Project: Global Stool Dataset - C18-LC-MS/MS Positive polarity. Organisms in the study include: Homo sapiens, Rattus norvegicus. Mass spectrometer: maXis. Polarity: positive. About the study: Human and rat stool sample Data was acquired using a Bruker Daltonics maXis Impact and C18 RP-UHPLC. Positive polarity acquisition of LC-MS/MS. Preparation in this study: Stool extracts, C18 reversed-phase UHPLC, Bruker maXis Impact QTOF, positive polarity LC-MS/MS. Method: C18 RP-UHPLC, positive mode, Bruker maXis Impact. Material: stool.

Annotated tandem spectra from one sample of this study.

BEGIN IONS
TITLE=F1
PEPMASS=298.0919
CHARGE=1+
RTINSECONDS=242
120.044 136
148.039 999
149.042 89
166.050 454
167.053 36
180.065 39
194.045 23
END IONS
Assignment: Ion formula probably C13H16NO7+.
Fragment ions: m/z 120.044 C7H6NO+; m/z 148.039 C8H6NO2+; m/z 166.050 C8H8NO3+

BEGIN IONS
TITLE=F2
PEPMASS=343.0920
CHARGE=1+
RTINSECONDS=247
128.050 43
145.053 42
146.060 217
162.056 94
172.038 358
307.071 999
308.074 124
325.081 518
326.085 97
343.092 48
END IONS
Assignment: Ion C17H15N2O6+, likely [M+H]+ of C17H14N2O6; structure open.
Fragment ions: m/z 128.050 C9H6N+; m/z 146.060 C9H8NO+; m/z 162.056 C9H8NO2+; m/z 172.038 C10H6NO2+; m/z 307.071 C17H11N2O4+; m/z 325.081 C17H13N2O5+; m/z 343.092 C17H15N2O6+ precursor

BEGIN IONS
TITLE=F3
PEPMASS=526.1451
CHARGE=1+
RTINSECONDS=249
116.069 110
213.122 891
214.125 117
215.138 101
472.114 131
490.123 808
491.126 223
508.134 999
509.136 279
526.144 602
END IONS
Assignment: Best formula C24H18F3N7O4 as [M+H]+; not identified further.
Fragment ions: m/z 116.069 C5H10NO2+; m/z 472.114 C24H13F3N7O+; m/z 490.123 C24H15F3N7O2+; m/z 508.134 C24H17F3N7O3+; m/z 526.144 C24H19F3N7O4+ precursor

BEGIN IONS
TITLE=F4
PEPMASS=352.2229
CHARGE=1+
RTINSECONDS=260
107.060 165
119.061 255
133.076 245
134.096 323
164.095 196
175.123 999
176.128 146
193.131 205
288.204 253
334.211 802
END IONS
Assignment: Formula only (level 4): C18H29N3O4, [M+H]+.
Fragment ions: m/z 107.060 C6H7N2+; m/z 119.061 C7H7N2+; m/z 133.076 C8H9N2+; m/z 134.096 C9H12N+; m/z 175.123 C11H15N2+; m/z 288.204 C17H26N3O+; m/z 334.211 C18H28N3O3+

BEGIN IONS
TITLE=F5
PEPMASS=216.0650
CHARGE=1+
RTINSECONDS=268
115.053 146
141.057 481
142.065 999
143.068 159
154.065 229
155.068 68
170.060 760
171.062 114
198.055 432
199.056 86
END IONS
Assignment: Ion C12H10NO3+, likely [M+H]+ of C12H9NO3; structure open.
Fragment ions: m/z 115.053 C9H7+; m/z 142.065 C10H8N+; m/z 154.065 C11H8N+; m/z 170.060 C11H8NO+; m/z 198.055 C12H8NO2+

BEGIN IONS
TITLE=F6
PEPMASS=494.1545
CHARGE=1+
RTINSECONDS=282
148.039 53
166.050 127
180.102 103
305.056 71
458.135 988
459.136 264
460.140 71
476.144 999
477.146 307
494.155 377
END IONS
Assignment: Formula C18H20FN9O7 ([M+H]+), rings plus double bonds: 13. No structure assigned.
Fragment ions: m/z 458.135 C18H17FN9O5+; m/z 476.144 C18H19FN9O6+; m/z 494.155 C18H21FN9O7+ precursor

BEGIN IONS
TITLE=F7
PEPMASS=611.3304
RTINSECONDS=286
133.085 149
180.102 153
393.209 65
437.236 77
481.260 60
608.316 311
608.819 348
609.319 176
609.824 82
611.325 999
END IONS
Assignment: No annotation.

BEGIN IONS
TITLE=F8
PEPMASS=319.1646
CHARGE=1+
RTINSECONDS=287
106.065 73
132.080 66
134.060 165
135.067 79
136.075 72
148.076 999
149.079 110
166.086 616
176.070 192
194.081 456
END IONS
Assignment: Composition C17H23N2O4+; not identified further.
Fragment ions: m/z 106.065 C7H8N+; m/z 132.080 C9H10N+; m/z 134.060 C8H8NO+; m/z 136.075 C8H10NO+; m/z 148.076 C9H10NO+; m/z 166.086 C9H12NO2+; m/z 176.070 C10H10NO2+; m/z 194.081 C10H12NO3+

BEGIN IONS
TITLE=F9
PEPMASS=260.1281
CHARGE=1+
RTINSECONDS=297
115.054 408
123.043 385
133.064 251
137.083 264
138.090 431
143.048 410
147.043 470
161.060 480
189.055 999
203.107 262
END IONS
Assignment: Ion C15H18NO3+, likely [M+H]+ of C15H17NO3; structure open.
Chance of each structure for C15H17NO3 [M+H]+: 19% O=C(C=CC=Cc1ccc(O)c(O)c1)N1CCCC1 (in silico); 3% C=CCN(C)C(=O)C=CC=Cc1ccc(O)c(O)c1 (in silico); 78% something else
Fragment ions: m/z 115.054 C9H7+; m/z 123.043 C7H7O2+; m/z 133.064 C9H9O+; m/z 138.090 C8H12NO+; m/z 143.048 C10H7O+; m/z 147.043 C9H7O2+; m/z 161.060 C10H9O2+; m/z 189.055 C11H9O3+; m/z 203.107 C13H15O2+

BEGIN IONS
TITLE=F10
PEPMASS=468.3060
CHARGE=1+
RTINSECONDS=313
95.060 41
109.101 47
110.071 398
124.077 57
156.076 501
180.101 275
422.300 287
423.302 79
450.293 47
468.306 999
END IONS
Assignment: Ion C24H42N3O6+, likely [M+H]+ of C24H41N3O6; structure open.
Fragment ions: m/z 95.060 C5H7N2+; m/z 109.101 C8H13+; m/z 110.071 C5H8N3+; m/z 156.076 C6H10N3O2+; m/z 180.101 C10H14NO2+; m/z 422.300 C23H40N3O4+; m/z 450.293 C24H40N3O5+; m/z 468.306 C24H42N3O6+ precursor

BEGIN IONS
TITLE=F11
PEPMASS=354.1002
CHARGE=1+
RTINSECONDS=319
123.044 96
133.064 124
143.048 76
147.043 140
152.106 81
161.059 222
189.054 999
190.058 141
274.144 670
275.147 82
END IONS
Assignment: Ion C16H20NO6S+, likely [M+H]+ of C16H19NO6S; structure open.
Chance of each structure for C16H19NO6S [M+H]+: 8% O=C(C=CC=Cc1ccc(O)c(OS(=O)(=O)O)c1)N1CCCCC1 (in silico); 7% O=C(C=CC=Cc1ccc(OS(=O)(=O)O)c(O)c1)N1CCCCC1 (in silico); 85% something else
Fragment ions: m/z 123.044 C7H7O2+; m/z 133.064 C9H9O+; m/z 143.048 C10H7O+; m/z 147.043 C9H7O2+; m/z 152.106 C9H14NO+; m/z 161.059 C10H9O2+; m/z 189.054 C11H9O3+; m/z 274.144 C16H20NO3+

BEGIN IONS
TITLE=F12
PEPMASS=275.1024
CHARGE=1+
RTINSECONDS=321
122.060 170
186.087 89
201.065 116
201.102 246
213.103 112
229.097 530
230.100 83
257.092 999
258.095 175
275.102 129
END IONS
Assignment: Ion C14H15N2O4+, likely [M+H]+ of C14H14N2O4; structure open.
Fragment ions: m/z 122.060 C7H8NO+; m/z 201.065 C11H9N2O2+; m/z 201.102 C12H13N2O+; m/z 213.103 C13H13N2O+; m/z 229.097 C13H13N2O2+; m/z 257.092 C14H13N2O3+; m/z 275.102 C14H15N2O4+ precursor

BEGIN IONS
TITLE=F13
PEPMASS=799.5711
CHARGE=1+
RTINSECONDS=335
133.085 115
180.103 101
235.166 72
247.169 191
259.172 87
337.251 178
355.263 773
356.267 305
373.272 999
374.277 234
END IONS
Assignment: Composition C48H79O9+; not identified further. This ion alone may not settle the call.
Fragment ions: m/z 247.169 C16H23O2+; m/z 337.251 C24H33O+; m/z 355.263 C24H35O2+; m/z 373.272 C24H37O3+

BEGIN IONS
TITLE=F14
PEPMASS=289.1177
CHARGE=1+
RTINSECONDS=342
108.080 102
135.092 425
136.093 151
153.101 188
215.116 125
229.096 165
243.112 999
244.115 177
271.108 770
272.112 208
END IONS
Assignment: Composition C15H17N2O4+; not identified further.
Fragment ions: m/z 108.080 C7H10N+; m/z 135.092 C8H11N2+; m/z 153.101 C8H13N2O+; m/z 215.116 C13H15N2O+; m/z 229.096 C13H13N2O2+; m/z 243.112 C14H15N2O2+; m/z 271.108 C15H15N2O3+

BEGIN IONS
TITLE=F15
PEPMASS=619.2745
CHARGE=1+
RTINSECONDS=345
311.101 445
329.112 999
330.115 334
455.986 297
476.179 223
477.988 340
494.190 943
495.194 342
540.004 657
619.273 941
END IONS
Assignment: Ion C33H39N4O8+, likely [M+H]+ of C33H38N4O8; structure open.
Fragment ions: m/z 311.101 C17H15N2O4+; m/z 329.112 C17H17N2O5+; m/z 476.179 C26H26N3O6+; m/z 619.273 C33H39N4O8+ precursor

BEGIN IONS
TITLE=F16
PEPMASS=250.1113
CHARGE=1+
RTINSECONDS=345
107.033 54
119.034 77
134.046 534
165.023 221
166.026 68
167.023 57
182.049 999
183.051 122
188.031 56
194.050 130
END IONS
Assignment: Ion C11H16N5S+, likely [M+H]+ of C11H15N5S; structure open.
Chance of each structure for C11H15N5S [M+H]+: 34% N-(3-methylbut-2-enyl)-2-methylsulfanyl-7H-purin-6-amine, CSc1nc(NCC=C(C)C)c2[nH]cnc2n1; 66% something else
Fragment ions: m/z 119.034 C5H3N4+; m/z 134.046 C5H4N5+; m/z 165.023 C6H5N4S+; m/z 182.049 C6H8N5S+; m/z 194.050 C7H8N5S+

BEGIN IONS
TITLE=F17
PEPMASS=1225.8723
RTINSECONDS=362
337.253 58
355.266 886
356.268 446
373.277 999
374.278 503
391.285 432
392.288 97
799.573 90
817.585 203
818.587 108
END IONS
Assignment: No annotation.

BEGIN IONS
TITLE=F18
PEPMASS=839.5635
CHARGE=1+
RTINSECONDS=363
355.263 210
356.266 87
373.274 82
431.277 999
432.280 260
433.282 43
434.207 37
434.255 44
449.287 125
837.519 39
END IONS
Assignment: Composition C48H80NaO10+; not identified further.
Fragment ions: m/z 373.274 C24H37O3+

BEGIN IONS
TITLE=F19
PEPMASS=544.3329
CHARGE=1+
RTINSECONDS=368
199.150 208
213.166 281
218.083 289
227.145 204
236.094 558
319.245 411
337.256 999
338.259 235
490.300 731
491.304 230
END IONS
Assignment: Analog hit: Taurocholic acid | CC(CCC(O)=NCCS(=O)(=O)O)C1CCC2C3C(O)CC4CC(O)CCC4(C)C3CC(O)C12C | [M+H]+ | delta +28.0313 | +C2H4. Formula C28H49NO7S, [M+H]+. The scaffold is a hypothesis.
Fragment ions: m/z 199.150 C12H23S+; m/z 213.166 C13H25S+; m/z 227.145 C13H23OS+; m/z 236.094 C9H18NO4S+; m/z 490.300 C28H44NO4S+

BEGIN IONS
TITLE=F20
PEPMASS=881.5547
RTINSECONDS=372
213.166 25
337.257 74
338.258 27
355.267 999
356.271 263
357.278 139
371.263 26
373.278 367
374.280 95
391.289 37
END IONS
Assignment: Not annotated.

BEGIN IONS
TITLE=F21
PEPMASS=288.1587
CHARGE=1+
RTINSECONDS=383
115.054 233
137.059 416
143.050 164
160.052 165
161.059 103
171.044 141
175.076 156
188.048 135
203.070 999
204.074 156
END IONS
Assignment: Composition C17H22NO3+; not identified further. Likely class: Phenols.
Fragment ions: m/z 115.054 C9H7+; m/z 137.059 C8H9O2+; m/z 143.050 C10H7O+; m/z 161.059 C10H9O2+; m/z 171.044 C11H7O2+; m/z 175.076 C11H11O2+; m/z 203.070 C12H11O3+

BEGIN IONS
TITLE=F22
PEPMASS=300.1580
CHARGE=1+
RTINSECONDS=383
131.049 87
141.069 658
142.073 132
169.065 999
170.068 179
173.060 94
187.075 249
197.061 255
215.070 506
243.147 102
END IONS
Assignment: Composition C18H22NO3+; not identified further.
Fragment ions: m/z 131.049 C9H7O+; m/z 141.069 C11H9+; m/z 169.065 C12H9O+; m/z 173.060 C11H9O2+; m/z 187.075 C12H11O2+; m/z 197.061 C13H9O2+; m/z 215.070 C13H11O3+

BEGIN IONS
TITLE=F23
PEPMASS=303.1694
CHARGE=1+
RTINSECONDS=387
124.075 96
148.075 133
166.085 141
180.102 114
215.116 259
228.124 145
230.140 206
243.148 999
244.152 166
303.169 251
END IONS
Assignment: Composition C17H23N2O3+; not identified further.
Fragment ions: m/z 124.075 C7H10NO+; m/z 148.075 C9H10NO+; m/z 166.085 C9H12NO2+; m/z 180.102 C10H14NO2+; m/z 215.116 C13H15N2O+; m/z 243.148 C15H19N2O+; m/z 303.169 C17H23N2O3+ precursor

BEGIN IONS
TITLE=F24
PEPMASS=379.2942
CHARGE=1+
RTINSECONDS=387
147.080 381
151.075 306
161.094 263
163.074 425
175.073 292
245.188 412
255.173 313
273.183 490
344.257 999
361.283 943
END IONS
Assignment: Ion formula probably C22H39N2O3+.
Fragment ions: m/z 147.080 C10H11O+; m/z 151.075 C9H11O2+; m/z 161.094 C11H13O+; m/z 163.074 C10H11O2+; m/z 175.073 C11H11O2+; m/z 245.188 C17H25O+; m/z 344.257 C22H34NO2+; m/z 361.283 C22H37N2O2+

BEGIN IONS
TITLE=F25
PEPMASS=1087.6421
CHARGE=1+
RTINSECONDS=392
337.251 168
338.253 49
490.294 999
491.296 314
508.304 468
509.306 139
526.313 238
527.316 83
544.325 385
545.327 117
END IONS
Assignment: Composition C62H91N2O14+; not identified further.
Chance of each structure for C31H45NO7 [2M+H]+: 18% CC(CCC(=O)Nc1ccc(O)c(C(=O)O)c1)C1CCC2C3C(O)CC4CC(O)CCC4(C)C3CC(O)C12C (in silico); 82% something else
Fragment ions: m/z 337.251 C24H33O+; m/z 490.294 C31H40NO4+; m/z 508.304 C31H42NO5+

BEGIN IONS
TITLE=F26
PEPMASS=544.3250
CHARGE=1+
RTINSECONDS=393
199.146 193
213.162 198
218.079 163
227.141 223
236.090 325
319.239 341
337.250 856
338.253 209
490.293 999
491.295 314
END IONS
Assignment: Composition C31H46NO7+; not identified further.
Fragment ions: m/z 199.146 C15H19+; m/z 213.162 C16H21+; m/z 218.079 C12H12NO3+; m/z 227.141 C16H19O+; m/z 236.090 C12H14NO4+; m/z 319.239 C24H31+; m/z 337.250 C24H33O+; m/z 490.293 C31H40NO4+

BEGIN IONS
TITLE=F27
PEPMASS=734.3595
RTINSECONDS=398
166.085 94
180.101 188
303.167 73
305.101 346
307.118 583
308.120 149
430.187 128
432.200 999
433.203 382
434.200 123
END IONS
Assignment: No annotation.

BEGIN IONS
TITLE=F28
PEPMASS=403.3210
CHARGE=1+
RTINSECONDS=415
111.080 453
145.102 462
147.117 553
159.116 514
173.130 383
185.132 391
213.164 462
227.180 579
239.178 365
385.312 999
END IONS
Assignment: Composition C26H43O3+; not identified further. Likely class: Steroids and steroid derivatives.
Fragment ions: m/z 111.080 C7H11O+; m/z 145.102 C11H13+; m/z 147.117 C11H15+; m/z 159.116 C12H15+; m/z 185.132 C14H17+; m/z 213.164 C16H21+; m/z 227.180 C17H23+; m/z 385.312 C26H41O2+

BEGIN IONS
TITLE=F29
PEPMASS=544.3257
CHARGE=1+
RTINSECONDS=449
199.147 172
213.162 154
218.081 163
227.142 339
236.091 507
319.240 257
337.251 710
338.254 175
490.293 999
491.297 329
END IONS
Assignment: Composition C31H46NO7+; not identified further. Likely class: Steroids and steroid derivatives.
Fragment ions: m/z 199.147 C15H19+; m/z 213.162 C16H21+; m/z 218.081 C12H12NO3+; m/z 227.142 C16H19O+; m/z 236.091 C12H14NO4+; m/z 319.240 C24H31+; m/z 337.251 C24H33O+; m/z 490.293 C31H40NO4+

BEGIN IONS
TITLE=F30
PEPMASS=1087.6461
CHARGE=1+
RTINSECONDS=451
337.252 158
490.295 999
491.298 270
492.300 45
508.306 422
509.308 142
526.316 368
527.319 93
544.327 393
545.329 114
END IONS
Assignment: Composition C62H91N2O14+; not identified further. Likely class: Steroids and steroid derivatives.
Fragment ions: m/z 337.252 C24H33O+

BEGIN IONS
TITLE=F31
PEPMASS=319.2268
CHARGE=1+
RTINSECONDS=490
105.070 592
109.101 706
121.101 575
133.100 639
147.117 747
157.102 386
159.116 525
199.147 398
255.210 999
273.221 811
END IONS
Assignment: Composition C20H31O3+; not identified further. Likely class: Prenol lipids.
Fragment ions: m/z 105.070 C8H9+; m/z 109.101 C8H13+; m/z 121.101 C9H13+; m/z 133.100 C10H13+; m/z 147.117 C11H15+; m/z 159.116 C12H15+; m/z 199.147 C15H19+; m/z 255.210 C19H27+; m/z 273.221 C19H29O+

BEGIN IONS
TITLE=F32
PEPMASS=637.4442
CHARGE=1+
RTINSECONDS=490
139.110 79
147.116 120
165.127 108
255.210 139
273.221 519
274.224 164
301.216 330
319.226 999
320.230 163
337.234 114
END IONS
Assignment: Composition C40H61O6+; not identified further.
Fragment ions: m/z 139.110 C9H15O+; m/z 147.116 C11H15+; m/z 165.127 C11H17O+; m/z 255.210 C19H27+; m/z 273.221 C19H29O+; m/z 301.216 C20H29O2+; m/z 319.226 C20H31O3+; m/z 337.234 C20H33O4+

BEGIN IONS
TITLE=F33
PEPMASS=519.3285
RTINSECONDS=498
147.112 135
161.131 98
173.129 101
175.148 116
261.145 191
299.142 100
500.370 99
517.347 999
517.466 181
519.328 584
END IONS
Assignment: Not annotated.

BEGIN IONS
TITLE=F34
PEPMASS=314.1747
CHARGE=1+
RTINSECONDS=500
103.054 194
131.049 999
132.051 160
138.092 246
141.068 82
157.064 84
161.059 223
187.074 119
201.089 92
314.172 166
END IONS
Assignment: Ion formula probably C19H24NO3+.
Fragment ions: m/z 103.054 C8H7+; m/z 131.049 C9H7O+; m/z 138.092 C8H12NO+; m/z 157.064 C11H9O+; m/z 161.059 C10H9O2+; m/z 187.074 C12H11O2+; m/z 201.089 C13H13O2+; m/z 314.172 C19H24NO3+ precursor

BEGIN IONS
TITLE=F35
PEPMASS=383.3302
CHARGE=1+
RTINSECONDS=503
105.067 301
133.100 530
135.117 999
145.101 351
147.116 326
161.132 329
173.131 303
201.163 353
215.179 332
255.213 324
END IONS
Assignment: Composition C27H43O+; not identified further. Likely class: Steroids and steroid derivatives.
Chance of each structure: 16% cholest-5-ene-3beta,7alpha,26-triol, CC(CO)CCCC(C)C1CCC2C3C(O)C=C4CC(O)CCC4(C)C3CCC12C as [M+H-2H2O]+; 5% 7-dehydrodesmosterol, CC(C)=CCCC(C)C1CCC2C3=CC=C4CC(O)CCC4(C)C3CCC21C as [M+H]+; 4% CC(C=CC1CC1C)C1CCC2C3CCC4=CC(O)CCC4(C)C3CCC12C as [M+H]+; 75% something else
Fragment ions: m/z 133.100 C10H13+; m/z 135.117 C10H15+; m/z 145.101 C11H13+; m/z 147.116 C11H15+; m/z 161.132 C12H17+; m/z 173.131 C13H17+; m/z 201.163 C15H21+; m/z 215.179 C16H23+

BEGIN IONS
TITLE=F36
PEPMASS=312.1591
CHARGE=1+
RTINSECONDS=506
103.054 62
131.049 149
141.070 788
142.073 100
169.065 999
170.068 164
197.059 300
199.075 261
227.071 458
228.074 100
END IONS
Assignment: Composition C19H22NO3+; not identified further.
Fragment ions: m/z 103.054 C8H7+; m/z 131.049 C9H7O+; m/z 141.070 C11H9+; m/z 169.065 C12H9O+; m/z 197.059 C13H9O2+; m/z 199.075 C13H11O2+; m/z 227.071 C14H11O3+

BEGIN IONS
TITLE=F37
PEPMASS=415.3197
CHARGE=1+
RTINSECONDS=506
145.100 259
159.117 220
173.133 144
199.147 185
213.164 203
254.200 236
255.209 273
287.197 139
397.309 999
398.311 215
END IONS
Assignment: Ion C27H43O3+, likely [M+H-2H2O]+ of C27H46O5; structure open. Likely class: Steroids and steroid derivatives.
Chance of each structure for C27H46O5 [M+H-2H2O]+: 40% CC(CCCC(C)C1C(O)CC2C3C(O)CC4CC(O)CCC4(C)C3CCC21C)C(=O)O; 11% trihydroxycholestanoic acid, CC(CCCC(C)C1CCC2C3C(O)CC4CC(O)CCC4(C)C3CC(O)C12C)C(=O)O; 5% CC(CCCC(C)C1CC(O)C2C3C(O)CC4CC(O)CCC4(C)C3CCC12C)C(=O)O; 3% 1beta,3alpha,7alpha-trihydroxy-5beta-cholestan-26-oic acid, CC(CCCC(C)C1CCC2C3C(O)CC4CC(O)CC(O)C4(C)C3CCC12C)C(=O)O; 41% something else
Fragment ions: m/z 145.100 C11H13+; m/z 159.117 C12H15+; m/z 173.133 C13H17+; m/z 199.147 C15H19+; m/z 213.164 C16H21+; m/z 255.209 C19H27+; m/z 397.309 C27H41O2+

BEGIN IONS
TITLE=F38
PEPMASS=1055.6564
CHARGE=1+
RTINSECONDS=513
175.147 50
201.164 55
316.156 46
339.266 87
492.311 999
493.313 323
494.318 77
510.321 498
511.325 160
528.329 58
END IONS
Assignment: Composition C62H91N2O12+; not identified further.
Fragment ions: m/z 175.147 C13H19+; m/z 201.164 C15H21+; m/z 510.321 C31H44NO5+
